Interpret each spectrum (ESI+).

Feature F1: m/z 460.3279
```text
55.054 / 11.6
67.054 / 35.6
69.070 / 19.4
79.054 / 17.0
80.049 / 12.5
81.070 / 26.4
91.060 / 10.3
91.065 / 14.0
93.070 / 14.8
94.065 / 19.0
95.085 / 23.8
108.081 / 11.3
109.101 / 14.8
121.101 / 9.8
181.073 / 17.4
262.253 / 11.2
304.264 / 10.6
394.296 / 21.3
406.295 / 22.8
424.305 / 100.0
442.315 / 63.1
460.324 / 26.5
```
Ion formula C24H46NO7+; adduct and structure open. (p = 0.94). tR 6.2 min.
Annotated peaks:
- 55.054 = C4H7+
- 67.054 = C5H7+
- 69.070 = C5H9+
- 79.054 = C6H7+
- 80.049 = C5H6N+
- 81.070 = C6H9+
- 93.070 = C7H9+
- 94.065 = C6H8N+
- 95.085 = C7H11+
- 108.081 = C7H10N+
- 109.101 = C8H13+
- 121.101 = C9H13+
- 181.073 = C9H11NO3+•
- 262.253 = C18H32N+ (loss of C6H14O7)
- 394.296 = C23H40NO4+ (loss of CH6O3)
- 406.295 = C24H40NO4+ (loss of 3 H2O)
- 424.305 = C24H42NO5+ (loss of 2 H2O)
- 442.315 = C24H44NO6+ (loss of H2O)
- 460.324 = C24H46NO7+ precursor

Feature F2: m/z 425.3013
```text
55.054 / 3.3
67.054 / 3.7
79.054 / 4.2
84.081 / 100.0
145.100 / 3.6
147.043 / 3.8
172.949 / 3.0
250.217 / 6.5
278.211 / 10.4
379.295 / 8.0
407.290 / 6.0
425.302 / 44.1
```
Formula C23H40N2O5 ([M+H]+), rings plus double bonds: 5. No structure assigned. tR 5.3 min.
Annotated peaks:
- 79.054 = C6H7+
- 84.081 = C5H10N+
- 250.217 = C16H28NO+ (loss of C7H13NO4)
- 278.211 = C17H28NO2+ (loss of C6H13NO3)
- 379.295 = C22H39N2O3+ (loss of CH2O2)
- 407.290 = C23H39N2O4+ (loss of H2O)
- 425.302 = C23H41N2O5+ precursor

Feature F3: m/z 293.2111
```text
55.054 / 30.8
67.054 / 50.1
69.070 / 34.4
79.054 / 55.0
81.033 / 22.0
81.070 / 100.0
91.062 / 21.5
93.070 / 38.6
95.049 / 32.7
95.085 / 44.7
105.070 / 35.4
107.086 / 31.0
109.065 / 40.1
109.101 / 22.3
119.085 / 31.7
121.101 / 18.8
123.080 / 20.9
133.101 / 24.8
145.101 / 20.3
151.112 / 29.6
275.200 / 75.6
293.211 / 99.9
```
C18H32O5, seen as [M+H-2H2O]+: FA 18:2;O3. tR 4.9 min.
Annotated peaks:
- 55.054 = C4H7+
- 67.054 = C5H7+
- 69.070 = C5H9+
- 79.054 = C6H7+
- 81.070 = C6H9+
- 93.070 = C7H9+
- 95.049 = C6H7O+ (loss of C12H22O2)
- 95.085 = C7H11+ (loss of C11H18O3)
- 105.070 = C8H9+ (loss of C10H20O3)
- 107.086 = C8H11+ (loss of C10H18O3)
- 109.065 = C7H9O+ (loss of C11H20O2)
- 109.101 = C8H13+ (loss of C10H16O3)
- 119.085 = C9H11+ (loss of C9H18O3)
- 121.101 = C9H13+ (loss of C9H16O3)
- 123.080 = C8H11O+ (loss of C10H18O2)
- 133.101 = C10H13+ (loss of C8H16O3)
- 145.101 = C11H13+ (loss of C7H16O3)
- 151.112 = C10H15O+ (loss of C8H14O2)
- 275.200 = C18H27O2+ (loss of H2O)
- 293.211 = C18H29O3+ precursor

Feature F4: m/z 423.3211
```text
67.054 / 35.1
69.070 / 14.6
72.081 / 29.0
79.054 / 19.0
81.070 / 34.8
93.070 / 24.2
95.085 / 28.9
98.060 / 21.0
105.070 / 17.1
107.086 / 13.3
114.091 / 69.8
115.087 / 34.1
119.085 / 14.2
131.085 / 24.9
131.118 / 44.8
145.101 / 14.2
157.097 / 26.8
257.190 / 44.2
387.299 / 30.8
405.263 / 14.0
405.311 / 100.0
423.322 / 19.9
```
Likely formula C24H42N2O4 ([M+H]+, ion C24H43N2O4+). (p = 0.86). tR 6.1 min.
Annotated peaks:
- 67.054 = C5H7+
- 69.070 = C5H9+
- 72.081 = C4H10N+
- 79.054 = C6H7+
- 81.070 = C6H9+
- 93.070 = C7H9+
- 95.085 = C7H11+
- 98.060 = C5H8NO+
- 105.070 = C8H9+
- 107.086 = C8H11+
- 114.091 = C6H12NO+
- 115.087 = C5H11N2O+
- 119.085 = C9H11+
- 131.085 = C10H11+
- 131.118 = C6H15N2O+
- 145.101 = C11H13+
- 157.097 = C7H13N2O2+
- 387.299 = C24H39N2O2+ (loss of 2 H2O)
- 405.311 = C24H41N2O3+ (loss of H2O)
- 423.322 = C24H43N2O4+ precursor

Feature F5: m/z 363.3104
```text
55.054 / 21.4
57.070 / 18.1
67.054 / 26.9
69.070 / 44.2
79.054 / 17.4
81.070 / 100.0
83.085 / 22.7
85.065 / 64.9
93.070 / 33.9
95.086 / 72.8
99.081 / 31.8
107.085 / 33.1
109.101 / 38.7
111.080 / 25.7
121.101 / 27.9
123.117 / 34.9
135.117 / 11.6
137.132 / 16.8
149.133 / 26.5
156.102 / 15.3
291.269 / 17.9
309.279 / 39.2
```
Likely formula C20H42O5 ([M+H]+, ion C20H43O5+). (p = 0.93). tR 5.1 min.
Annotated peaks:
- 55.054 = C4H7+
- 57.070 = C4H9+
- 67.054 = C5H7+
- 69.070 = C5H9+
- 79.054 = C6H7+
- 81.070 = C6H9+
- 83.085 = C6H11+
- 85.065 = C5H9O+
- 93.070 = C7H9+
- 95.086 = C7H11+
- 99.081 = C6H11O+
- 107.085 = C8H11+
- 109.101 = C8H13+
- 111.080 = C7H11O+
- 121.101 = C9H13+
- 123.117 = C9H15+
- 135.117 = C10H15+
- 137.132 = C10H17+
- 149.133 = C11H17+
- 309.279 = C20H37O2+ (loss of 3 H2O)

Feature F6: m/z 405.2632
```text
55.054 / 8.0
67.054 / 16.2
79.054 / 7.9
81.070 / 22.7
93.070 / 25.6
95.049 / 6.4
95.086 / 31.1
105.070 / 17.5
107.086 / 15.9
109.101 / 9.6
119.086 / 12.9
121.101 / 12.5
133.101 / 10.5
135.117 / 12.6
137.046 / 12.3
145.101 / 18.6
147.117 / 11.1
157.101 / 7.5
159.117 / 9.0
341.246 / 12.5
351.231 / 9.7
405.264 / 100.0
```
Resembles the [M+H]+ spectrum of 19-Hydroxybufalin (CC12CCC3C(CCC4CC(O)CCC43CO)C1(O)CCC2c1ccc(=O)oc1, m/z 403.2479); the precursor differs by +H2. That gives C24H36O5 ([M+H]+). Treat the relationship as a lead only. tR 5.9 min.
Annotated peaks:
- 67.054 = C5H7+
- 79.054 = C6H7+
- 81.070 = C6H9+
- 93.070 = C7H9+
- 95.086 = C7H11+
- 105.070 = C8H9+
- 107.086 = C8H11+
- 109.101 = C8H13+
- 119.086 = C9H11+
- 121.101 = C9H13+
- 133.101 = C10H13+
- 135.117 = C10H15+
- 145.101 = C11H13+
- 147.117 = C11H15+
- 157.101 = C12H13+
- 159.117 = C12H15+
- 405.264 = C24H37O5+ precursor

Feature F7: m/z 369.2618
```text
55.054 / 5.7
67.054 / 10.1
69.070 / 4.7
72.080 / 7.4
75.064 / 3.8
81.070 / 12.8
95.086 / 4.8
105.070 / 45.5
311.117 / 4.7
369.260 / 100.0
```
Likely formula C19H38O5 ([M+Na]+, ion C19H38NaO5+). Likely class: Fatty Acyls. Another ion of the same compound would help confirm this. (p = 0.90). tR 6.2 min.
Annotated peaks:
- 55.054 = C4H7+
- 67.054 = C5H7+
- 69.070 = C5H9+
- 81.070 = C6H9+
- 95.086 = C7H11+
- 105.070 = C8H9+
- 369.260 = C19H38NaO5+ precursor

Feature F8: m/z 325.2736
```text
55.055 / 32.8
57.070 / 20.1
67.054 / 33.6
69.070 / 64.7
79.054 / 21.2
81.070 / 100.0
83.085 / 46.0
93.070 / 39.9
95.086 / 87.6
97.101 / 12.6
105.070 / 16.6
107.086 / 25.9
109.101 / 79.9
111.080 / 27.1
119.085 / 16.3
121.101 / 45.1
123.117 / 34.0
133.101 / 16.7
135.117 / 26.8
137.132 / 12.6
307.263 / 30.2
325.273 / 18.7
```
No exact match. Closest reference: FA 20:3;O2 ([M+H]+ 339.2530), shifted by -13.9793 (+H2 -O). So [M+H]+ of C20H36O3. Most simply a carbonyl reduced to CH2, position undetermined. Treat the relationship as a lead only. tR 5.8 min.
Annotated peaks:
- 55.055 = C4H7+
- 57.070 = C4H9+
- 67.054 = C5H7+
- 69.070 = C5H9+
- 79.054 = C6H7+
- 81.070 = C6H9+
- 83.085 = C6H11+
- 93.070 = C7H9+
- 95.086 = C7H11+
- 97.101 = C7H13+
- 105.070 = C8H9+
- 107.086 = C8H11+
- 109.101 = C8H13+
- 111.080 = C7H11O+
- 119.085 = C9H11+
- 121.101 = C9H13+
- 123.117 = C9H15+
- 133.101 = C10H13+ (loss of C10H24O3)
- 135.117 = C10H15+ (loss of C10H22O3)
- 137.132 = C10H17+ (loss of C10H20O3)
- 325.273 = C20H37O3+ precursor

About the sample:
Species: Mus musculus
Acquired on: Q Exactive
Preparation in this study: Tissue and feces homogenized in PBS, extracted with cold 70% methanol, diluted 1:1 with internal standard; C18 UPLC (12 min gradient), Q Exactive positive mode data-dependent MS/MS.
Extract: 70% methanol
Genotype: heterozygous Baat knockout
Material: feces
Project: BAAT knockout mouse metabolome
Tags: Mouse, bile acid, BAAT
